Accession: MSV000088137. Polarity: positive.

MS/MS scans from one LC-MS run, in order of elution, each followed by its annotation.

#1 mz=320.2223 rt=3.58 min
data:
  320.222: 9.2  # precursor
  303.216: 5.2
  302.211: 17.9  # C19H28NO2+
  244.170: 4.6  # C16H22NO+
  193.142: 3.9
  192.139: 25.8  # C12H18NO+
  180.102: 9.7  # C10H14NO2+
  154.123: 22.6  # C9H16NO+
  150.100: 10.7
  149.096: 100.0  # C10H13O+
  138.092: 3.6
  131.086: 12.2  # C10H11+
  85.065: 4.1  # C5H9O+
Annotation?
Composition C19H30NO3+; not identified further.

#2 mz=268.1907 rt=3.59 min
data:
  268.191: 5.1  # precursor
  251.184: 8.8
  250.180: 48.8  # C15H24NO2+
  250.144: 5.3
  224.165: 21.9  # C13H22NO2+
  210.149: 15.8  # C12H20NO2+
  194.118: 9.8  # C11H16NO2+
  183.102: 18.0  # C10H15O3+
  167.126: 7.8
  166.123: 100.0  # C10H16NO+
  165.091: 8.1  # C10H13O2+
  154.123: 43.2  # C9H16NO+
  115.076: 5.3  # C6H11O2+
  107.086: 5.6  # C8H11+
  97.065: 16.8  # C6H9O+
  95.085: 6.2  # C7H11+
  93.070: 5.9  # C7H9+
  81.070: 5.2  # C6H9+
Identity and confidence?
Composition C15H26NO3+; not identified further.

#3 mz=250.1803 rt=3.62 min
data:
  250.180: 100.0  # precursor
  247.085: 16.4
  234.149: 14.2  # C14H20NO2+
  233.154: 5.8  # C15H21O2+
  229.074: 15.1
  206.154: 20.2  # C13H20NO+
  203.095: 5.2
  167.126: 10.7
  166.123: 58.3  # C10H16NO+
  155.126: 5.4
  154.123: 43.6  # C9H16NO+
  138.128: 5.4  # C9H16N+
  119.086: 4.9  # C9H11+
  99.044: 6.9  # C5H7O2+
  97.065: 16.7  # C6H9O+
  95.086: 8.4  # C7H11+
  81.070: 7.3  # C6H9+
  59.050: 5.0  # C3H7O+
Which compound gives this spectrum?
Composition C15H24NO2+; not identified further.

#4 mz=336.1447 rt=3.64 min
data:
  318.206: 7.1
  209.101: 8.0
  208.097: 89.3  # C11H14NO3+
  195.149: 6.3
  180.102: 7.6  # C10H14NO2+
  176.071: 6.3  # C10H10NO2+
  166.123: 8.4  # C10H16NO+
  166.086: 5.7  # C9H12NO2+
  165.074: 10.9
  164.930: 9.9
  164.071: 100.0  # C9H10NO2+
  154.123: 20.9  # C9H16NO+
  138.092: 60.2  # C8H12NO+
  129.055: 7.7  # C6H9O3+
  123.080: 4.7  # C8H11O+
  95.086: 8.0  # C7H11+
  93.070: 7.0  # C7H9+
  81.070: 7.4  # C6H9+
What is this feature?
Composition C17H22NO6+; not identified further.

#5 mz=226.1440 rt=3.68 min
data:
  226.144: 25.9  # precursor
  194.118: 13.5  # C11H16NO2+
  167.126: 10.7
  166.123: 100.0  # C10H16NO+
  138.128: 4.9  # C9H16N+
  109.101: 3.3
  90.977: 10.6
Which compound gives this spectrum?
C12H20NO3+; most likely C12H19NO3 as [M+H]+. No structure assigned. Likely class: Carboxylic acids and derivatives.
Structure candidates for C12H19NO3 [M+H]+, most likely first: methyl 2-(3-oxo-2-azaspiro[4.5]decan-2-yl)acetate, COC(=O)CN1CC2(CCCCC2)CC1=O (in silico), p=0.20; not listed, p=0.80

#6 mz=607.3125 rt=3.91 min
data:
  305.150: 4.9  # C16H21N2O4+
  303.171: 9.4  # C17H23N2O3+
  301.155: 19.0  # C17H21N2O3+
  293.187: 6.6  # C16H25N2O3+
  291.170: 15.9  # C16H23N2O3+
  287.139: 5.5  # C16H19N2O3+
  273.160: 6.3  # C16H21N2O2+
  259.180: 3.5
  180.102: 36.4  # C10H14NO2+
  168.102: 20.6  # C9H14NO2+
  167.090: 6.8
  166.086: 100.0  # C9H12NO2+
  150.092: 3.3
  148.076: 26.0  # C9H10NO+
  136.112: 18.2  # C9H14N+
  124.076: 3.4
What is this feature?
Composition C33H43N4O7+; not identified further.

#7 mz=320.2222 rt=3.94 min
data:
  320.222: 13.7  # precursor
  304.191: 4.0  # C18H26NO3+
  303.215: 7.3
  302.212: 21.9  # C19H28NO2+
  244.170: 4.3  # C16H22NO+
  193.142: 4.6
  192.139: 32.3  # C12H18NO+
  180.138: 3.6
  167.107: 6.4  # C10H15O2+
  166.123: 5.1  # C10H16NO+
  155.126: 4.2
  154.123: 51.5  # C9H16NO+
  150.100: 11.3
  149.096: 100.0  # C10H13O+
  131.086: 10.7  # C10H11+
  121.102: 4.5  # C9H13+
  107.086: 4.8  # C8H11+
  85.065: 32.5  # C5H9O+
What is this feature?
Composition C19H30NO3+; not identified further.

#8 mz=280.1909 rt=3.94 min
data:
  280.191: 11.1  # precursor
  264.196: 43.5
  263.184: 6.0
  262.180: 27.0  # C16H24NO2+
  236.165: 3.5
  210.149: 14.4  # C12H20NO2+
  181.142: 12.0
  180.139: 74.9  # C11H18NO+
  166.123: 15.4  # C10H16NO+
  163.076: 3.2
  155.126: 6.5
  154.123: 78.0  # C9H16NO+
  127.076: 20.1  # C7H11O2+
  110.068: 7.8
  109.065: 100.0  # C7H9O+
  101.060: 12.6  # C5H9O2+
  99.081: 5.4  # C6H11O+
  81.070: 3.2
What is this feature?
Composition C16H26NO3+; not identified further.
